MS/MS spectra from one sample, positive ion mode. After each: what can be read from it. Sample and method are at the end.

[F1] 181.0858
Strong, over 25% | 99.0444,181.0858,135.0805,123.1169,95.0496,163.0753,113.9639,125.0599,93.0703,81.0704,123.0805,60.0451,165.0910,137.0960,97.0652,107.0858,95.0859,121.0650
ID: The ion is C10H13O3+. Retention time: 1.8 min.
Peaks:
181.0858 precursor
163.0753 C10H11O2+ (loss of H2O)
137.0960 C9H13O+ (loss of CO2)
135.0805 C9H11O+ (loss of CH2O2)
125.0599 C7H9O2+ (loss of C3H4O)
123.0805 C8H11O+ (loss of C2H2O2)
121.0650 C8H9O+ (loss of C2H4O2)
107.0858 C8H11+ (loss of C2H2O3)
99.0444 C5H7O2+ (loss of C5H6O)
97.0652 C6H9O+ (loss of C4H4O2)
95.0859 C7H11+ (loss of C3H2O3)
95.0496 C6H7O+ (loss of C4H6O2)
93.0703 C7H9+ (loss of C3H4O3)
81.0704 C6H9+

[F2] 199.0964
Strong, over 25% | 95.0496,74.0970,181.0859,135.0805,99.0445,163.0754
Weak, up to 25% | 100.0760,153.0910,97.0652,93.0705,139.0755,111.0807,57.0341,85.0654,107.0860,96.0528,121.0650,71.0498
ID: Likely formula C10H14O4 ([M+H]+, ion C10H15O4+). Retention time: 1.8 min.
Peaks:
181.0859 C10H13O3+ (loss of H2O)
163.0754 C10H11O2+ (loss of 2 H2O)
153.0910 C9H13O2+ (loss of CH2O2)
139.0755 C8H11O2+ (loss of C2H4O2)
135.0805 C9H11O+ (loss of CH2O2 + H2O)
121.0650 C8H9O+ (loss of C2H6O3)
111.0807 C7H11O+ (loss of C3H4O3)
107.0860 C8H11+ (loss of C2H4O4)
99.0445 C5H7O2+
97.0652 C6H9O+
95.0496 C6H7O+
93.0705 C7H9+
85.0654 C5H9O+
71.0498 C4H7O+
57.0341 C3H5O+

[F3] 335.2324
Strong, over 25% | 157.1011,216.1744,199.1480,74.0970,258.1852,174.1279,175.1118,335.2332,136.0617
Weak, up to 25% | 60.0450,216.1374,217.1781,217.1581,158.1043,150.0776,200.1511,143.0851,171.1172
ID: Tentative composition C19H31N2O3+. Retention time: 1.6 min.
Peaks:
335.2332 precursor
258.1852 C17H24NO+ (loss of C2H7NO2)
217.1581 C15H21O+
216.1744 C15H22N+
199.1480 C15H19+
175.1118 C12H15O+
174.1279 C12H16N+
143.0851 C11H11+
74.0970 C4H12N+
60.0450 C2H6NO+

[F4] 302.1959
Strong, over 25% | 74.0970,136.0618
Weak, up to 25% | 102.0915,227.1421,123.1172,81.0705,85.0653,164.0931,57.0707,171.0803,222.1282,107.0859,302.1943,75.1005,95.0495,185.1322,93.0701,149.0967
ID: The ion is C15H28NO5+. Retention time: 1.0 min.
Peaks:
302.1943 precursor
185.1322 C14H17+
171.0803 C12H11O+
149.0967 C10H13O+
107.0859 C8H11+
95.0495 C6H7O+
93.0701 C7H9+
85.0653 C5H9O+
81.0705 C6H9+
57.0707 C4H9+

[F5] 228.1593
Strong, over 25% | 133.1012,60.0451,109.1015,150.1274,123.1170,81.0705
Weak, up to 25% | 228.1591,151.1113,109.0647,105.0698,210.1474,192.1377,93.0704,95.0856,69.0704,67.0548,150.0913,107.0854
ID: The ion is C12H22NO3+. Retention time: 1.5 min.
Peaks:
228.1591 precursor
192.1377 C12H18NO+ (loss of 2 H2O)
151.1113 C10H15O+ (loss of C2H7NO2)
150.1274 C10H16N+ (loss of C2H6O3)
150.0913 C9H12NO+ (loss of C3H10O2)
109.1015 C8H13+
109.0647 C7H9O+
107.0854 C8H11+
105.0698 C8H9+
95.0856 C7H11+
93.0704 C7H9+
81.0705 C6H9+
69.0704 C5H9+
67.0548 C5H7+
60.0451 C2H6NO+

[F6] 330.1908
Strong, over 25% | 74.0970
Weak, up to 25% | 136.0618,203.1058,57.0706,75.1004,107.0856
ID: The ion is C16H28NO6+. Another ion of the same compound would help confirm this. Retention time: 0.9 min.
Peaks:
74.0970 C4H12N+
57.0706 C4H9+

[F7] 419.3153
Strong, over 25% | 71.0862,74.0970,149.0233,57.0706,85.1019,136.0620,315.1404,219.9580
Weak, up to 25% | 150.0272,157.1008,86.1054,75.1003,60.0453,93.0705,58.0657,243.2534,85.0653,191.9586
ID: Likely formula C26H42O4 ([M+H]+, ion C26H43O4+). Likely class: Benzene and substituted derivatives. Retention time: 1.9 min.
Peaks:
149.0233 C8H5O3+
93.0705 C7H9+
85.1019 C6H13+
85.0653 C5H9O+
71.0862 C5H11+
57.0706 C4H9+
Possible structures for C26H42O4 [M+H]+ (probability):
Diisononyl phthalate, CC(C)CCCCCCOC(=O)c1ccccc1C(=O)OCCCCCCC(C)C 0.30
Bis(3,5,5-trimethylhexyl) phthalate, CC(CCOC(=O)c1ccccc1C(=O)OCCC(C)CC(C)(C)C)CC(C)(C)C 0.06
CC(C)CCCCCCCOC(=O)c1ccccc1C(=O)OCCCCCC(C)C 0.03
not listed 0.61

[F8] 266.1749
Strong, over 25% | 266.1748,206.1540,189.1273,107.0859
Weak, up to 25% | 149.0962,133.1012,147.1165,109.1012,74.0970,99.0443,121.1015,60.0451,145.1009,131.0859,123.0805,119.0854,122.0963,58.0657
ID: The ion is C15H24NO3+. Retention time: 1.5 min.
Peaks:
266.1748 precursor
206.1540 C13H20NO+ (loss of C2H4O2)
189.1273 C13H17O+ (loss of C2H7NO2)
149.0962 C10H13O+
123.0805 C8H11O+
122.0963 C8H12N+
119.0854 C9H11+
109.1012 C8H13+
107.0859 C8H11+
99.0443 C5H7O2+
74.0970 C4H12N+
60.0451 C2H6NO+
58.0657 C3H8N+

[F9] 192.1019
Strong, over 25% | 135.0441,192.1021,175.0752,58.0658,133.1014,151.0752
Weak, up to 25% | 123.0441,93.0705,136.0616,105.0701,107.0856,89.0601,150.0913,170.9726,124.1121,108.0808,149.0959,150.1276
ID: The ion is C11H14NO2+. Retention time: 1.0 min.
Peaks:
192.1021 precursor
175.0752 C11H11O2+ (loss of NH3)
151.0752 C9H11O2+ (loss of C2H3N)
150.0913 C9H12NO+ (loss of C2H2O)
149.0959 C10H13O+ (loss of HNCO)
135.0441 C8H7O2+ (loss of C3H7N)
123.0441 C7H7O2+ (loss of C4H7N)
108.0808 C7H10N+ (loss of C4H4O2)
107.0856 C8H11+ (loss of C3H3NO2)
105.0701 C8H9+ (loss of C3H5NO2)
93.0705 C7H9+ (loss of C4H5NO2)
58.0658 C3H8N+

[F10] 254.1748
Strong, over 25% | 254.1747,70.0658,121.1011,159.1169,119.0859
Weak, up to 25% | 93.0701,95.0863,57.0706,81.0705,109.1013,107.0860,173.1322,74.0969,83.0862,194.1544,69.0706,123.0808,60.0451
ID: The ion is C14H24NO3+. Retention time: 1.2 min.
Peaks:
254.1747 precursor
194.1544 C12H20NO+ (loss of C2H4O2)
123.0808 C8H11O+
119.0859 C9H11+
109.1013 C8H13+
107.0860 C8H11+
95.0863 C7H11+
93.0701 C7H9+
83.0862 C6H11+
81.0705 C6H9+
69.0706 C5H9+
57.0706 C4H9+

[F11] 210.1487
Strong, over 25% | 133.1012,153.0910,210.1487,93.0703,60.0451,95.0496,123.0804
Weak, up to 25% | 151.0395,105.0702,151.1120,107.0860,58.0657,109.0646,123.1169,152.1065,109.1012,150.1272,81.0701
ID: The ion is C12H20NO2+. Retention time: 1.0 min.
Peaks:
210.1487 precursor
153.0910 C9H13O2+ (loss of C3H7N)
152.1065 C9H14NO+ (loss of C3H6O)
151.1120 C10H15O+ (loss of C2H5NO)
150.1272 C10H16N+ (loss of C2H4O2)
123.0804 C8H11O+ (loss of C4H9NO)
109.1012 C8H13+
109.0646 C7H9O+
107.0860 C8H11+
105.0702 C8H9+
95.0496 C6H7O+
93.0703 C7H9+
81.0701 C6H9+
60.0451 C2H6NO+
58.0657 C3H8N+

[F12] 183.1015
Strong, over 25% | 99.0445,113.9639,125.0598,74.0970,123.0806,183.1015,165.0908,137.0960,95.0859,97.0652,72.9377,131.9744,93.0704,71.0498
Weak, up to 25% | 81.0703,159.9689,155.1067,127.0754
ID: The ion is C10H15O3+. Retention time: 1.3 min.
Peaks:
183.1015 precursor
165.0908 C10H13O2+ (loss of H2O)
155.1067 C9H15O2+ (loss of CO)
137.0960 C9H13O+ (loss of CH2O2)
127.0754 C7H11O2+ (loss of C3H4O)
125.0598 C7H9O2+ (loss of C3H6O)
123.0806 C8H11O+ (loss of C2H4O2)
99.0445 C5H7O2+ (loss of C5H8O)
97.0652 C6H9O+ (loss of C4H6O2)
95.0859 C7H11+ (loss of C3H4O3)
93.0704 C7H9+ (loss of C3H6O3)
81.0703 C6H9+
71.0498 C4H7O+

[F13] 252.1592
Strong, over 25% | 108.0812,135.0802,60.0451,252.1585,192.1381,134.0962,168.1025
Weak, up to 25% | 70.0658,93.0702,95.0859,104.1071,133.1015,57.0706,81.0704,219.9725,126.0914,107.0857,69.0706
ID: The ion is C14H22NO3+. Retention time: 0.9 min.
Peaks:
252.1585 precursor
192.1381 C12H18NO+ (loss of C2H4O2)
168.1025 C9H14NO2+ (loss of C5H8O)
135.0802 C9H11O+
134.0962 C9H12N+
126.0914 C7H12NO+
108.0812 C7H10N+
107.0857 C8H11+
104.1071 C5H14NO+
95.0859 C7H11+
93.0702 C7H9+
81.0704 C6H9+
70.0658 C4H8N+
69.0706 C5H9+
60.0451 C2H6NO+
57.0706 C4H9+

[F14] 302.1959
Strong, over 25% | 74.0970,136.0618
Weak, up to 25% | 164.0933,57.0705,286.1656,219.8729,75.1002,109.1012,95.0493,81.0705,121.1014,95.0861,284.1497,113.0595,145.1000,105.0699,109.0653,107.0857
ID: The ion is C15H28NO5+. Retention time: 1.6 min.
Peaks:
286.1656 C14H24NO5+ (loss of CH4)
109.1012 C8H13+
95.0861 C7H11+
95.0493 C6H7O+
81.0705 C6H9+
57.0705 C4H9+

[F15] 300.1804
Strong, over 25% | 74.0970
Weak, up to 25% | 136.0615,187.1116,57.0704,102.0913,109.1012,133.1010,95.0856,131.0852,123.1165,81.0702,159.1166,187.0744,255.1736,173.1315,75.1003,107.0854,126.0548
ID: The ion is C15H26NO5+. Retention time: 0.9 min.
Peaks:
187.1116 C13H15O+
109.1012 C8H13+
107.0854 C8H11+
95.0856 C7H11+
81.0702 C6H9+
57.0704 C4H9+

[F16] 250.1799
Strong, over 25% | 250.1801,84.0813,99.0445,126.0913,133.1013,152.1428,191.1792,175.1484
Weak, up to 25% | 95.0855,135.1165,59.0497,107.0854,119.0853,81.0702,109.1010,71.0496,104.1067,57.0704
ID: The ion is C15H24NO2+. Retention time: 1.4 min.
Peaks:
250.1801 precursor
191.1792 C14H23+ (loss of CHNO2)
175.1484 C13H19+ (loss of C2H5NO2)
152.1428 C10H18N+ (loss of C5H6O2)
126.0913 C7H12NO+
119.0853 C9H11+
109.1010 C8H13+
107.0854 C8H11+
104.1067 C5H14NO+
99.0445 C5H7O2+
95.0855 C7H11+
84.0813 C5H10N+
81.0702 C6H9+
71.0496 C4H7O+
59.0497 C3H7O+
57.0704 C4H9+

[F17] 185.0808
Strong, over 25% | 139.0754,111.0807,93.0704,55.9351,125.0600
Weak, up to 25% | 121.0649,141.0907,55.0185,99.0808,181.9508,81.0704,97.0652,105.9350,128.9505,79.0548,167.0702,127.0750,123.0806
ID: The ion is C9H13O4+. Retention time: 0.9 min.
Peaks:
167.0702 C9H11O3+ (loss of H2O)
141.0907 C8H13O2+ (loss of CO2)
139.0754 C8H11O2+ (loss of CH2O2)
127.0750 C7H11O2+ (loss of C2H2O2)
125.0600 C7H9O2+ (loss of C2H4O2)
123.0806 C8H11O+ (loss of CH2O3)
121.0649 C8H9O+ (loss of CH2O2 + H2O)
111.0807 C7H11O+ (loss of C2H2O3)
99.0808 C6H11O+ (loss of C3H2O3)
97.0652 C6H9O+ (loss of C3H4O3)
93.0704 C7H9+ (loss of C2H4O4)
81.0704 C6H9+
79.0548 C6H7+
55.0185 C3H3O+

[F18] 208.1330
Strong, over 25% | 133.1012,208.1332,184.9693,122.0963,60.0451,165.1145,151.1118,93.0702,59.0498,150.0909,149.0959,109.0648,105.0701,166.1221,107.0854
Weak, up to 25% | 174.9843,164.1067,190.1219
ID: The ion is C12H18NO2+. Retention time: 0.7 min.
Peaks:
208.1332 precursor
190.1219 C12H16NO+ (loss of H2O)
166.1221 C10H16NO+ (loss of C2H2O)
165.1145 C10H15NO+•
164.1067 C10H14NO+ (loss of C2H4O)
151.1118 C10H15O+ (loss of C2H3NO)
150.0909 C9H12NO+ (loss of C3H6O)
149.0959 C10H13O+ (loss of C2H5NO)
122.0963 C8H12N+ (loss of C4H6O2)
109.0648 C7H9O+ (loss of C5H9NO)
107.0854 C8H11+
105.0701 C8H9+
93.0702 C7H9+
60.0451 C2H6NO+
59.0498 C3H7O+

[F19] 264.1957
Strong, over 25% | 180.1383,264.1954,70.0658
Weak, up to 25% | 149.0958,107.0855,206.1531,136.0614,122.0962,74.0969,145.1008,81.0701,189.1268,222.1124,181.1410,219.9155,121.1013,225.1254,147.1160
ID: The ion is C16H26NO2+. Retention time: 1.1 min.
Peaks:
264.1954 precursor
189.1268 C13H17O+ (loss of C3H9NO)
180.1383 C11H18NO+ (loss of C5H8O)
149.0958 C10H13O+
122.0962 C8H12N+
107.0855 C8H11+
81.0701 C6H9+
74.0969 C4H12N+
70.0658 C4H8N+

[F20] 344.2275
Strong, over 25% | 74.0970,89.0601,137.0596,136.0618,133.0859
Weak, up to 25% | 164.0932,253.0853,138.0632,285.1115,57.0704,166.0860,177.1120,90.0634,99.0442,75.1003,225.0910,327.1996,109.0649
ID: The ion is C14H34NO8+. Likely class: Organooxygen compounds. Retention time: 1.6 min.
Peaks:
177.1120 C8H17O4+
166.0860 C9H12NO2+
137.0596 C8H9O2+
99.0442 C5H7O2+
89.0601 C4H9O2+
57.0704 C4H9+

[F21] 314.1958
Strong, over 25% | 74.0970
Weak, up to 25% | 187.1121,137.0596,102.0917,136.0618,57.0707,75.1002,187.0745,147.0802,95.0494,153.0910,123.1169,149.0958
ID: The ion is C16H28NO5+. Retention time: 1.7 min.
Peaks:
187.1121 C13H15O+
137.0596 C8H9O2+
57.0707 C4H9+

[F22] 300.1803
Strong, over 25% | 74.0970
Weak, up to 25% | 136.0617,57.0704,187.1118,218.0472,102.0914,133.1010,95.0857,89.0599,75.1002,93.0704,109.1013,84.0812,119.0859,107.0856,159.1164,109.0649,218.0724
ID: The ion is C15H26NO5+. Retention time: 1.4 min.
Peaks:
187.1118 C13H15O+
109.1013 C8H13+
95.0857 C7H11+
93.0704 C7H9+
89.0599 C4H9O2+
57.0704 C4H9+

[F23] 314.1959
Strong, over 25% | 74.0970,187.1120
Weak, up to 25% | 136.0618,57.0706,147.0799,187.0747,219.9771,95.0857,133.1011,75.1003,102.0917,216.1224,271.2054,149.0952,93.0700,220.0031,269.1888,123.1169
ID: The ion is C16H28NO5+. Retention time: 1.2 min.
Peaks:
216.1224 C10H18NO4+ (loss of C6H10O)
187.1120 C13H15O+
147.0799 C10H11O+
95.0857 C7H11+
57.0706 C4H9+

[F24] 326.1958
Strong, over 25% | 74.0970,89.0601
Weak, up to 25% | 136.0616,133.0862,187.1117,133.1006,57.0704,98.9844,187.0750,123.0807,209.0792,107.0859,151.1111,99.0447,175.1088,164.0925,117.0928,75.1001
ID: The ion is C17H28NO5+. Another ion of the same compound would help confirm this. Retention time: 1.6 min.
Peaks:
123.0807 C8H11O+
107.0859 C8H11+
74.0970 C4H12N+
57.0704 C4H9+

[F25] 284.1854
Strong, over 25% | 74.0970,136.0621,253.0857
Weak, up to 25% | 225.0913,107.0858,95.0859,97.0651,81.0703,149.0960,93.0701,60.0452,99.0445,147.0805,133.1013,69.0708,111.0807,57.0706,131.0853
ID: The ion is C15H26NO4+. Retention time: 1.7 min.
Peaks:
149.0960 C10H13O+
147.0805 C10H11O+
111.0807 C7H11O+
107.0858 C8H11+
99.0445 C5H7O2+
97.0651 C6H9O+
95.0859 C7H11+
93.0701 C7H9+
81.0703 C6H9+
69.0708 C5H9+
57.0706 C4H9+

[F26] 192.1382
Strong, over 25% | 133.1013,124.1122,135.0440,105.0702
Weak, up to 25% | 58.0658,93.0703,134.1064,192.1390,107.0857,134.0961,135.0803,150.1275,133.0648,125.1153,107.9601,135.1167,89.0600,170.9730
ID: The ion is C12H18NO+. Retention time: 1.1 min.
Peaks:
192.1390 precursor
150.1275 C10H16N+ (loss of C2H2O)
135.0803 C9H11O+ (loss of C3H7N)
134.0961 C9H12N+ (loss of C3H6O)
133.0648 C9H9O+ (loss of C3H9N)
124.1122 C8H14N+ (loss of C4H4O)
107.0857 C8H11+ (loss of C4H7NO)
105.0702 C8H9+ (loss of C4H9NO)
93.0703 C7H9+ (loss of C5H9NO)
58.0658 C3H8N+

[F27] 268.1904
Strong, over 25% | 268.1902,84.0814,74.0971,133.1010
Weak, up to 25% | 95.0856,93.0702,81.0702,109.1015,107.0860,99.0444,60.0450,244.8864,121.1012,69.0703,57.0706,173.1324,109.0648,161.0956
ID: The ion is C15H26NO3+. Retention time: 1.3 min.
Peaks:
268.1902 precursor
109.1015 C8H13+
109.0648 C7H9O+
107.0860 C8H11+
99.0444 C5H7O2+
95.0856 C7H11+
93.0702 C7H9+
81.0702 C6H9+
69.0703 C5H9+
57.0706 C4H9+

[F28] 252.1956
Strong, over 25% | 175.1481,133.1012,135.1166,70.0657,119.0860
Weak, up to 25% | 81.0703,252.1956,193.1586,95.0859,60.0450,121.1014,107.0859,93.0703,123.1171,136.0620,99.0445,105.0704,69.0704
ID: The ion is C15H26NO2+. Retention time: 1.9 min.
Peaks:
252.1956 precursor
193.1586 C13H21O+ (loss of C2H5NO)
175.1481 C13H19+ (loss of C2H7NO2)
119.0860 C9H11+
107.0859 C8H11+
105.0704 C8H9+
99.0445 C5H7O2+
95.0859 C7H11+
93.0703 C7H9+
81.0703 C6H9+
70.0657 C4H8N+
69.0704 C5H9+
60.0450 C2H6NO+

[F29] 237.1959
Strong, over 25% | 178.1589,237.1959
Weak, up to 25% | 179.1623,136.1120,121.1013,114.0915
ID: Likely formula C14H24N2O ([M+H]+, ion C14H25N2O+). Retention time: 1.4 min.
Peaks:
237.1959 precursor
178.1589 C12H20N+ (loss of C2H5NO)
136.1120 C9H14N+
Possible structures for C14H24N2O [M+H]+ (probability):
CC(=O)NC1(C)CCC2CC1C(C)=NC2(C)C 0.11
not listed 0.89

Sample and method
Source given for the study: environmental samples
Mass spectrometer: Q Exactive HF
Study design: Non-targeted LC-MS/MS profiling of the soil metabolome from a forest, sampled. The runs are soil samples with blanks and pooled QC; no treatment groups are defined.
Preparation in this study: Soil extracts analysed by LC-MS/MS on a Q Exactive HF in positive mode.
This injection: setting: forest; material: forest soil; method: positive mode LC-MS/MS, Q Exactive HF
Dataset: Tuebingen Forest Soil Meta-Metabolome
Tags: Soil, Meta-Metabolome
Repository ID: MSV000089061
